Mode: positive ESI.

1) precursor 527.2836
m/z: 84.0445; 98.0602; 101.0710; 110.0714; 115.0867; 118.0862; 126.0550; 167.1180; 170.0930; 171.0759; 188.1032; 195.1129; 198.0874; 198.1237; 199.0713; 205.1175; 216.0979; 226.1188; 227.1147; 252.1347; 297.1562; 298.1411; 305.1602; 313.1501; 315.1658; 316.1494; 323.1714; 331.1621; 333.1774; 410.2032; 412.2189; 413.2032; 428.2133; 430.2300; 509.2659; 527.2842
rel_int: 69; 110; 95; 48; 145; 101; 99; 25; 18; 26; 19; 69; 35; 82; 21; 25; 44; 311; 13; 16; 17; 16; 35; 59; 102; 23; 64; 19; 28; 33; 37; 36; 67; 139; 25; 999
ion: C4H6NO+; C5H8NO+; C4H9N2O+; C5H8N3+; C5H11N2O+; C5H12NO2+; C6H8NO2+; C9H15N2O+; C7H12N3O2+; C7H11N2O3+; C7H14N3O3+; C10H15N2O2+; C8H12N3O3+; C9H16N3O2+; C8H11N2O4+; C8H17N2O4+; C8H14N3O4+; C10H16N3O3+; C9H15N4O3+; C12H18N3O3+; C13H21N4O4+; -; -; C13H21N4O5+; C13H23N4O5+; -; -; C13H23N4O6+ loss of C10H16N2O2; C13H25N4O6+ loss of C10H14N2O2; C18H28N5O6+ loss of C5H11NO2; C18H30N5O6+ loss of C5H9NO2; C18H29N4O7+ loss of C5H10N2O; C18H30N5O7+ loss of C5H9NO; C18H32N5O7+ loss of C5H7NO; -; precursor
Interpretation: C23H39N6O8+; most likely C23H38N6O8 as [M+H]+. No structure assigned. Class: Polypeptides. Confidence 0.99. Observed at 0.9 min.
Structure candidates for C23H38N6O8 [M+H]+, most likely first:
CC(C)C(NC(=O)C(CO)NC(=O)C(CCC(N)=O)NC(=O)C1CCCN1C(=O)C1CCCN1)C(=O)O (in silico) 0.21
other 0.79

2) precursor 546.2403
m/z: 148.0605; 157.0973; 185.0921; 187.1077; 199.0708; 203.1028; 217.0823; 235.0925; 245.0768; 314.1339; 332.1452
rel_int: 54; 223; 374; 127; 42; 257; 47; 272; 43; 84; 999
ion: C5H10NO4+; C7H13N2O2+; C8H13N2O3+; C8H15N2O3+; C8H11N2O4+; C8H15N2O4+; C8H13N2O5+; C8H15N2O6+; C9H13N2O6+; C13H20N3O6+; C13H22N3O7+
Interpretation: C22H36N5O11+; most likely C22H35N5O11 as [M+H]+. No structure assigned. Class: Polypeptides. Confidence 0.93. Observed at 0.9 min.
Structure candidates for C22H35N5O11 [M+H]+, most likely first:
CC(C)C(NC(=O)C(N)CC(=O)O)C(=O)N1CCCC1C(=O)NC(CO)C(=O)NC(CCC(=O)O)C(=O)O (in silico) 0.13
CC(C)C(N)C(=O)NC(CC(=O)O)C(=O)N1CCCC1C(=O)NC(CO)C(=O)NC(CCC(=O)O)C(=O)O (in silico) 0.03
other 0.84

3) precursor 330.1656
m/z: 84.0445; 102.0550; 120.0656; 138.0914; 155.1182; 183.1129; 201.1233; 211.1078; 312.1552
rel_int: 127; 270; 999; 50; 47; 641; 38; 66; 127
ion: C4H6NO+; C4H8NO2+; C4H10NO3+; C8H12NO+ loss of C6H12N2O5; C8H15N2O+ loss of C6H9NO5; C9H15N2O2+ loss of C5H9NO4; -; C10H15N2O3+ loss of C4H9NO3; C14H22N3O5+ loss of H2O
Interpretation: The ion is C14H24N3O6+. Confidence 1.00. Observed at 0.9 min.

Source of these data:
The study covers: Pseudomonas, Bacillus
MS platform: Q Exactive
Medium: LB
Time: 96 hours
Strain: 1606
Title: Pseud Bac timecourse
Accession: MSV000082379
